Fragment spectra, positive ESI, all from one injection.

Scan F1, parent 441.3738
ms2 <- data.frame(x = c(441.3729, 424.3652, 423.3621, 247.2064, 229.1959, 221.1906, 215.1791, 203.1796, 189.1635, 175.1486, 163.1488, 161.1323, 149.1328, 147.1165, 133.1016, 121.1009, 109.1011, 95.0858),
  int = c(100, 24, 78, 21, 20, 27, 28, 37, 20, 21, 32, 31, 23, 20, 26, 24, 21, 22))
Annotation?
Level 2: Soyaspongenol C | C30H48O2 | [M+H]+ | CC1(C)C=CC2(C)CCC3(C)C(=CCC4C5(C)CCC(O)C(C)(CO)C5CCC43C)C2C1. Class: Prenol lipids. Retention time: 8.2 min.
Assigned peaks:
95.0858 C7H11+
109.1011 C8H13+
121.1009 C9H13+
133.1016 C10H13+
147.1165 C11H15+
149.1328 C11H17+
161.1323 C12H17+
163.1488 C12H19+
175.1486 C13H19+
189.1635 C14H21+
203.1796 C15H23+
215.1791 C16H23+
221.1906 C15H25O+
229.1959 C17H25+
247.2064 C17H27O+
423.3621 C30H47O+ (H2O lost)
441.3729 precursor

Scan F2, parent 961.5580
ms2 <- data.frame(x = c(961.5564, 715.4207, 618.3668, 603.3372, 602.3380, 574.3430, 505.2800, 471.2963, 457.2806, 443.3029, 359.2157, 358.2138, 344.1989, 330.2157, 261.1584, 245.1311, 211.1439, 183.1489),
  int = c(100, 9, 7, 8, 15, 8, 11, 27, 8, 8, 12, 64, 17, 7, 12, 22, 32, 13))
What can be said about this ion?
Likely formula C51H76N8O8S ([M+H]+, ion C51H77N8O8S+). Class: Carboxylic acids and derivatives. (p = 0.91). Retention time: 8.0 min.
Assigned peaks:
183.1489 C10H19N2O+
961.5564 precursor
Ranked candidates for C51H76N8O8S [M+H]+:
CCC(C)C1N=C(O)C(Cc2ccccc2)N=C(O)C(CC(C)C)N=C(O)C2CCCN2C(=O)C(Cc2ccccc2)N=C(O)C(C(C)C)N=C(O)C(CC(C)C)N=C(O)C(CCSC)N=C1O (0.11)
something else (0.89)

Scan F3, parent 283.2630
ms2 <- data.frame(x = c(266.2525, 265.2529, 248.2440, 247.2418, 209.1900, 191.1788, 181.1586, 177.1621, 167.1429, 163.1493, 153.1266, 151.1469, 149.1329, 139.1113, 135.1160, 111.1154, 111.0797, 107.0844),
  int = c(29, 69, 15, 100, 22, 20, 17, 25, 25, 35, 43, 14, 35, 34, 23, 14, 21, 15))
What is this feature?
Composition C18H35O2+; not identified further. (p = 1.00). Retention time: 8.1 min.
Assigned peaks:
107.0844 C8H11+
111.0797 C7H11O+
135.1160 C10H15+
139.1113 C9H15O+
149.1329 C11H17+
151.1469 C11H19+
153.1266 C10H17O+
167.1429 C11H19O+
181.1586 C12H21O+
209.1900 C14H25O+ (C4H10O lost)
247.2418 C18H31+ (2 H2O lost)
265.2529 C18H33O+ (H2O lost)

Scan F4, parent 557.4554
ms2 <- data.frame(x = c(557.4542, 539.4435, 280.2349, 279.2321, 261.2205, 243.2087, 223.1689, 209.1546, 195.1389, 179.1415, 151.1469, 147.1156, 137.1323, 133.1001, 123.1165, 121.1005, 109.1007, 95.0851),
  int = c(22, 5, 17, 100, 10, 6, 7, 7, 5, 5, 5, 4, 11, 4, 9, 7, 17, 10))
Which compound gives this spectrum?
Composition C36H61O4+; not identified further. Class: Fatty Acyls. (p = 1.00). Retention time: 8.9 min.
Assigned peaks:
95.0851 C7H11+
109.1007 C8H13+
121.1005 C9H13+
123.1165 C9H15+
133.1001 C10H13+
137.1323 C10H17+
147.1156 C11H15+
151.1469 C11H19+
195.1389 C12H19O2+
209.1546 C13H21O2+
223.1689 C14H23O2+
261.2205 C18H29O+
279.2321 C18H31O2+
539.4435 C36H59O3+ (H2O lost)
557.4542 precursor

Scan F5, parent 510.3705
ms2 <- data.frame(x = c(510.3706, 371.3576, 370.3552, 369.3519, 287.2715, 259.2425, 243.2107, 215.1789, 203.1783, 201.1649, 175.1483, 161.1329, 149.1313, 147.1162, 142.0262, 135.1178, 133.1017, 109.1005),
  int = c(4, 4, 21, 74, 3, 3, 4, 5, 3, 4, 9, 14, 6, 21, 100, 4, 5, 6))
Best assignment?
Level 3: C29H52NO4P | [M+H]+ | OP(=O)(OCCN)OC1CCC2(C)C(=CCC3C2CCC2(C)C(C(C)CCCC(C)C)CCC32)C1 or isomer. Retention time: 8.8 min.
Assigned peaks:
109.1005 C8H13+
133.1017 C10H13+
135.1178 C10H15+
142.0262 C2H9NO4P+
147.1162 C11H15+
149.1313 C11H17+
161.1329 C12H17+
175.1483 C13H19+
201.1649 C15H21+
203.1783 C15H23+
215.1789 C16H23+
243.2107 C18H27+
259.2425 C19H31+
287.2715 C21H35+
369.3519 C27H45+
510.3706 precursor

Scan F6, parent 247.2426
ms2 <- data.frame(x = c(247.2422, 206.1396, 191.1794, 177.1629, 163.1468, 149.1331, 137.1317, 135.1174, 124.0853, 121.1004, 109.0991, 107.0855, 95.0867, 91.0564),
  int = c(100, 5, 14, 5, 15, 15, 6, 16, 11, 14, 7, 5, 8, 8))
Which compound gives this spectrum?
Composition C18H31+; not identified further. (p = 1.00). Retention time: 8.1 min.
Assigned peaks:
95.0867 C7H11+
107.0855 C8H11+
121.1004 C9H13+
135.1174 C10H15+
137.1317 C10H17+
149.1331 C11H17+ (C7H14 lost)
163.1468 C12H19+ (C6H12 lost)
177.1629 C13H21+ (C5H10 lost)
191.1794 C14H23+ (C4H8 lost)
247.2422 precursor

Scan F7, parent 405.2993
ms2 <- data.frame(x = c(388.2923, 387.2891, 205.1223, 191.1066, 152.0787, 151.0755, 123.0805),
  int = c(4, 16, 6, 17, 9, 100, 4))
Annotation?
Likely formula C25H40O4 ([M+H]+, ion C25H41O4+). Class: Prenol lipids. (p = 0.99). Retention time: 8.8 min.
Assigned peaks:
123.0805 C8H11O+
151.0755 C9H11O2+
191.1066 C12H15O2+
205.1223 C13H17O2+
387.2891 C25H39O3+ (H2O lost)
Ranked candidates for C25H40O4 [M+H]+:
11'-Carboxy-gamma-chromanol, Cc1c(O)cc2c(c1C)OC(C)(CCCC(C)CCCC(C)CCC(=O)O)CC2 (0.56)
something else (0.44)

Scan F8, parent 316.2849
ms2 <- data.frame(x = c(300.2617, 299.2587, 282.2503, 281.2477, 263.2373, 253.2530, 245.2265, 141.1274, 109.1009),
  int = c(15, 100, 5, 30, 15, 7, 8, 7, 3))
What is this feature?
Composition C18H38NO3+; not identified further. Class: Fatty Acyls. (p = 1.00). Retention time: 8.4 min.
Assigned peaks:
141.1274 C9H17O+
245.2265 C18H29+ (H9NO3 lost)
253.2530 C17H33O+ (CH5NO2 lost)
263.2373 C18H31O+ (2 H2O + NH3 lost)
281.2477 C18H33O2+ (H2O + NH3 lost)
299.2587 C18H35O3+ (NH3 lost)

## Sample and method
Organism or sample type: Homo sapiens
Mass spectrometer: maXis
Study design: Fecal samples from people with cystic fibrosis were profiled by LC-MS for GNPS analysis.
Material: feces
Clinical group: cystic fibrosis
Title: CF Fecal study
Keywords: cystic fibrosis, fecal
Accession: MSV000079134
